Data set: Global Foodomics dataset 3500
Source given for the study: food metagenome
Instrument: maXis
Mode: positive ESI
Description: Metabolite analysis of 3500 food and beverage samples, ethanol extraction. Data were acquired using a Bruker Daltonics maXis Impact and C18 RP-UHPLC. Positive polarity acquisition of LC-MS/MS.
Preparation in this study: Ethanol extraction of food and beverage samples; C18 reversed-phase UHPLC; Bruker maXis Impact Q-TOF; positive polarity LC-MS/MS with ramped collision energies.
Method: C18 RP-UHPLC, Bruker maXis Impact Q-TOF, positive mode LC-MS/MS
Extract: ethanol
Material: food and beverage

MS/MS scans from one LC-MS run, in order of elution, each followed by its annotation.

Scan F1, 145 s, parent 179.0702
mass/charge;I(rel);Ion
179.0683;91;C10H11O3+ precursor
164.0451;42;
138.0626;53;
137.0595;999;C8H9O2+
136.0499;38;
122.0364;438;C7H6O2+•
94.0416;133;C6H6O+•
91.0542;70;C7H7+
Assignment: Ion formula C10H11O3+; adduct and structure open. Estimated probability 1.00.

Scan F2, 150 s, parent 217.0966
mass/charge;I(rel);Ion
188.0709;253;C11H10NO2+
171.0616;121;
170.0602;999;C11H8NO+
143.0672;35;
142.0649;437;C10H8N+
140.0525;51;
137.0582;43;
115.0542;184;C9H7+
Assignment: Likely formula C12H12N2O2 ([M+H]+, ion C12H13N2O2+). Estimated probability 0.93.
Chance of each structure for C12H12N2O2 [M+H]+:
  2,3,4,5-tetrahydro-1H-pyrido[4,3-b]indole-6-carboxylic acid, O=C(O)c1cccc2c3c([nH]c12)CCNC3, p=0.10
  something else, p=0.90

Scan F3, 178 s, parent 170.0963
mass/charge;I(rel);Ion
170.0960;273;C12H12N+ precursor
168.0809;485;
167.0731;323;
156.0745;87;
155.0709;557;
154.0649;999;C11H8N+
153.0718;39;
152.0634;61;
143.0780;92;
142.0714;49;
131.0676;49;
130.0652;350;C9H8N+
129.0679;69;
128.0611;382;C10H8+•
127.0538;47;C10H7+
117.0590;58;
115.0544;130;C9H7+
103.0563;56;
Assignment: Ion formula C12H12N+; adduct and structure open. Estimated probability 1.00.

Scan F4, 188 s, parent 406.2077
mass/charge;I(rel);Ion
367.1065;339;
323.1975;239;
227.1273;371;C12H19O4+
210.1197;161;
209.1170;999;C12H17O3+
207.1373;258;C13H19O2+
191.1067;832;C12H15O2+
167.1058;462;C10H15O2+
165.0905;211;C10H13O2+
163.1097;336;
149.0960;856;C10H13O+
145.1009;313;C11H13+
135.1166;159;C10H15+
131.0850;507;C10H11+
123.0799;303;C8H11O+
121.1004;217;C9H13+
112.0494;189;
95.0857;179;C7H11+
Assignment: Ion formula C18H32NO9+; adduct and structure open. Estimated probability 1.00.

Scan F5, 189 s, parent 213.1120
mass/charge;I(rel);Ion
180.0769;64;
168.0731;49;
167.0696;999;C9H11O3+
163.0747;68;C10H11O2+
154.0618;43;
152.0455;84;
151.0384;103;C8H7O3+
147.0437;74;C9H7O2+
137.0593;76;C8H9O2+
135.0794;125;C9H11O+
124.0512;87;
123.0442;245;C7H7O2+
120.0561;57;
115.0526;75;
107.0493;408;C7H7O+
105.0703;85;C8H9+
103.0539;123;C8H7+
91.0538;80;C7H7+
Assignment: Ion formula C11H17O4+; adduct and structure open. Likely class: Phenols. Estimated probability 1.00.

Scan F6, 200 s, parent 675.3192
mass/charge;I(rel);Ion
673.1943;314;
629.2055;546;
430.2008;171;
429.1977;804;
316.1503;272;C13H22N3O6+
301.1584;163;
300.1554;999;C13H22N3O5+
282.1449;840;C13H20N3O4+
272.1606;316;C12H22N3O4+
254.1493;307;C12H20N3O3+
247.1300;180;C11H15N6O+
229.1174;355;C10H17N2O4+
201.1223;260;C9H17N2O3+
201.0867;362;C8H13N2O4+
187.1082;253;C8H15N2O3+
183.0757;160;C8H11N2O3+
159.1121;260;C7H15N2O2+
148.0601;220;C5H10NO4+
Assignment: Likely formula C28H46N6O13 ([M+H]+, ion C28H47N6O13+). Likely class: Carboxylic acids and derivatives. Estimated probability 0.97.
Chance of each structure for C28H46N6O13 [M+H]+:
  CC(=O)NC(C)C(=O)NC(CO)C(=O)NC(C(=O)NC(CCC(=O)O)C(=O)NC(C(=O)NC(CCC(=O)O)C(=O)O)C(C)C)C(C)C (in silico), p=0.15
  something else, p=0.85

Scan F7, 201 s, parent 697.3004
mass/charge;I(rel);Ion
697.3010;999;C28H46N6NaO13+ precursor
679.2894;34;C28H44N6NaO12+
654.1974;68;
569.2645;50;
568.2610;119;C25H38N5O10+
523.2598;31;
522.2554;69;
470.2014;41;
469.1910;43;
451.1762;79;
429.1919;28;
423.1823;66;
413.1801;23;
300.1593;31;C18H22NO3+
249.0648;33;C15H9N2O2+
247.1073;75;C13H15N2O3+
145.0479;87;
127.0364;40;
Assignment: Likely formula C28H46N6O13 ([M+Na]+, ion C28H46N6NaO13+). Likely class: Carboxylic acids and derivatives. This ion alone may not settle the call. Estimated probability 0.91.

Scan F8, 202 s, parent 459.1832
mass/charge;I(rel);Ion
459.1834;999;C19H32NaO11+ precursor
457.2061;151;
441.1725;70;C19H30NaO10+
416.1967;154;
415.1948;922;C18H32NaO9+
374.1879;107;
373.1813;190;C16H30NaO8+
289.0538;267;
271.0374;74;
258.1409;74;
253.1363;47;
245.0646;98;C10H13O7+
213.0737;59;C8H14NaO5+
212.1065;45;
211.1308;104;C10H20NaO3+
203.0545;55;C8H11O6+
177.0556;48;
86.0952;88;
Assignment: Likely formula C19H32O11 ([M+Na]+, ion C19H32NaO11+). Estimated probability 0.91.

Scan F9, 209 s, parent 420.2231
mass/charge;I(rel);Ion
259.0825;85;
242.1647;17;
241.1614;100;
240.1586;999;C13H22NO3+
207.1003;20;
194.1553;31;
165.0916;72;C10H13O2+
161.0967;48;C11H13O+
153.1264;50;C10H17O+
147.0805;23;
137.0965;19;
135.1172;23;
125.0945;66;
117.0739;22;
116.0699;451;C5H10NO2+
107.0861;25;
97.1008;53;C7H13+
70.0665;46;
Assignment: Likely formula C19H33NO9 ([M+H]+, ion C19H34NO9+). Likely class: Fatty Acyls. Estimated probability 0.95.

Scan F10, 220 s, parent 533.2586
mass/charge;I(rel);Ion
210.1565;165;
209.1532;999;C13H21O2+
193.1601;21;
191.1434;177;C13H19O+
173.1327;26;C13H17+
165.1278;246;C11H17O+
151.1110;127;C10H15O+
149.1323;65;C11H17+
149.0965;29;C10H13O+
147.1152;22;
145.0495;55;
137.0955;225;C9H13O+
135.0795;55;C9H11O+
134.1051;37;
133.1009;205;C10H13+
127.0378;33;C6H7O3+
121.1008;42;C9H13+
107.0860;21;C8H11+
Assignment: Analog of Eriojaposide A (CC1=CC(=O)CC(C)(C)C1C=CC(C)OC1OC(COC2OCC(O)C(O)C2O)C(O)C(O)C1O); mass difference +30.0106, +CH2O. So [M+H]+ of C25H40O12. Treat the relationship as a lead only.

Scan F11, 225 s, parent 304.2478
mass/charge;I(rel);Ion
304.2480;110;C16H34NO4+ precursor
287.2411;158;
286.2372;999;C16H32NO3+
268.2267;484;C16H30NO2+
251.2176;81;
250.2153;491;C16H28NO+
226.2165;339;C14H28NO+
224.2370;536;C15H30N+
153.0161;92;
121.1009;128;C9H13+
119.0845;87;C9H11+
109.1006;154;C8H13+
107.0847;146;C8H11+
105.0698;108;C8H9+
95.0858;311;C7H11+
93.0708;136;
81.0707;202;C6H9+
79.0546;113;C6H7+
Assignment: Likely formula C16H33NO4 ([M+H]+, ion C16H34NO4+). Estimated probability 0.93.

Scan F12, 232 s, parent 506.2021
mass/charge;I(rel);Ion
503.2473;13;
345.1492;17;
344.1487;74;C19H22NO5+
279.0376;10;
273.2200;25;
179.0575;11;
178.0583;128;
177.0543;999;C10H9O3+
161.1307;13;
151.0752;38;
149.0584;28;
146.0329;21;
145.0278;171;C9H5O2+
117.0318;21;
85.0286;10;
Assignment: Ion formula C25H32NO10+; adduct and structure open. Likely class: Organooxygen compounds. Estimated probability 0.99.

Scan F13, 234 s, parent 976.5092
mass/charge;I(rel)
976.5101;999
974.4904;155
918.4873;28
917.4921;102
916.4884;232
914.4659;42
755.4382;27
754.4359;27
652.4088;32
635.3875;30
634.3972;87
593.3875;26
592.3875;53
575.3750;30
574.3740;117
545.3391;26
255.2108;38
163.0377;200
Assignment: Unassigned.

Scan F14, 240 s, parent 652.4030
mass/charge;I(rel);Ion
652.4028;823;C35H58NO10+ precursor
634.3932;55;C35H56NO9+
594.3882;68;
593.3857;378;
592.3829;999;C33H54NO8+
574.3727;28;
490.3520;60;C29H48NO5+
473.3430;53;
472.3404;144;C29H46NO4+
431.3351;115;
430.3300;368;C27H44NO3+
413.3235;99;
412.3202;309;C27H42NO2+
384.2974;54;
383.2934;153;C26H39O2+
274.2224;52;
273.2206;213;C19H29O+
255.2096;43;C19H27+
Assignment: Likely formula C35H57NO10 ([M+H]+, ion C35H58NO10+). Likely class: Steroids and steroid derivatives. Estimated probability 0.95.
Chance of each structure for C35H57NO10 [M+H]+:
  CC(=O)OC1CC(CO)CNC12OC1CC3C4CCC5CC(OC6OC(CO)C(O)C(O)C6O)CCC5(C)C4CCC3(C)C1C2C (in silico), p=0.15
  something else, p=0.85

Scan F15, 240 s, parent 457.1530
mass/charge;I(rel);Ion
432.3491;53;
415.3404;94;
414.3347;99;
295.1008;185;C11H19O9+
259.0792;81;
241.0699;93;C11H13O6+
223.0602;56;C11H11O5+
163.0598;306;C6H11O5+
146.0519;74;
145.0488;999;C6H9O4+
133.0490;321;C5H9O4+
127.0382;472;C6H7O3+
115.0383;481;C5H7O3+
109.0280;104;C6H5O2+
97.0281;404;C5H5O2+
91.0390;51;C3H7O3+
85.0278;402;C4H5O2+
73.0291;123;C3H5O2+
Assignment: Ion formula C17H29O14+; adduct and structure open. Likely class: Organooxygen compounds. Estimated probability 0.97.

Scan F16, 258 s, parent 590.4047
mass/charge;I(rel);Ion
590.4044;999;C34H56NO7+ precursor
588.3921;27;
576.3875;18;C33H54NO7+
575.3735;14;
574.3748;55;C33H52NO7+
573.3975;44;
572.3937;106;C34H54NO6+
570.3754;7;
436.2770;8;
435.2727;52;C25H39O6+
273.2227;9;
256.2139;16;
255.2103;106;C19H27+
161.1317;32;C12H17+
159.1138;7;
147.1165;12;C11H15+
140.1062;44;C8H14NO+
138.1269;25;C9H16N+
Assignment: Best ion formula, uncertain: C34H56NO7+. Estimated probability 0.86.

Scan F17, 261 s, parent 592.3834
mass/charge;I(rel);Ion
592.3823;158;C33H54NO8+ precursor
590.4023;184;
577.3887;130;
576.3864;379;
575.3763;266;
574.3730;720;C33H52NO7+
546.3788;71;C32H52NO6+
436.2784;181;
435.2738;610;C25H39O6+
273.2214;152;C19H29O+
256.2140;233;
255.2095;999;C19H27+
161.1326;250;C12H17+
159.1172;62;C12H15+
147.1164;112;C11H15+
141.1092;56;
140.1062;622;C8H14NO+
91.0391;52;C3H7O3+
Assignment: Likely formula C33H53NO8 ([M+H]+, ion C33H54NO8+). Likely class: Steroids and steroid derivatives. Estimated probability 0.90.

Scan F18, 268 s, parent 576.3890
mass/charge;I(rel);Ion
576.3885;999;C33H54NO7+ precursor
560.3914;11;
559.3810;18;
558.3771;35;C33H52NO6+
543.2666;15;
472.7113;8;
435.2735;12;C25H39O6+
273.2220;8;C19H29O+
271.2047;11;C19H27O+
255.2095;48;C19H27+
254.1988;9;
253.1950;34;C19H25+
161.1326;22;C12H17+
159.1171;8;C12H15+
157.0990;9;
149.0953;9;C10H13O+
147.1162;9;C11H15+
121.1008;9;C9H13+
Assignment: Ion formula C33H54NO7+; adduct and structure open. Likely class: Steroids and steroid derivatives. Estimated probability 0.97.

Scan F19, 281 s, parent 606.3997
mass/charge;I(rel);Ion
606.4011;482;C34H56NO8+ precursor
604.4263;83;
588.3884;70;C34H54NO7+
576.3867;72;C33H54NO7+
575.3781;306;
574.3724;652;C33H52NO7+
546.3818;92;
436.2786;229;
435.2747;591;C25H39O6+
274.0778;76;
273.2225;135;
273.0723;210;
256.2125;206;
255.2114;999;C19H27+
161.1329;210;C12H17+
153.0163;80;
141.1090;80;
140.1060;657;C8H14NO+
Assignment: Likely formula C34H55NO8 ([M+H]+, ion C34H56NO8+). Likely class: Steroids and steroid derivatives. Estimated probability 0.94.

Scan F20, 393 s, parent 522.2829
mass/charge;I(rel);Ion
351.2717;25;
350.2655;52;
339.2785;34;
338.2781;278;
337.2746;999;C21H37O3+
263.2358;38;
185.0786;26;
184.0747;43;C12H10NO+
163.1481;29;
133.1012;26;
123.1160;36;
119.0844;27;
109.1007;26;
98.9833;42;H4O4P+
97.1006;32;
95.0852;114;C7H11+
93.0695;35;
81.0691;59;C6H9+
Assignment: Ion formula C24H45NO9P+; adduct and structure open. Likely class: Glycerophospholipids. Estimated probability 0.99.
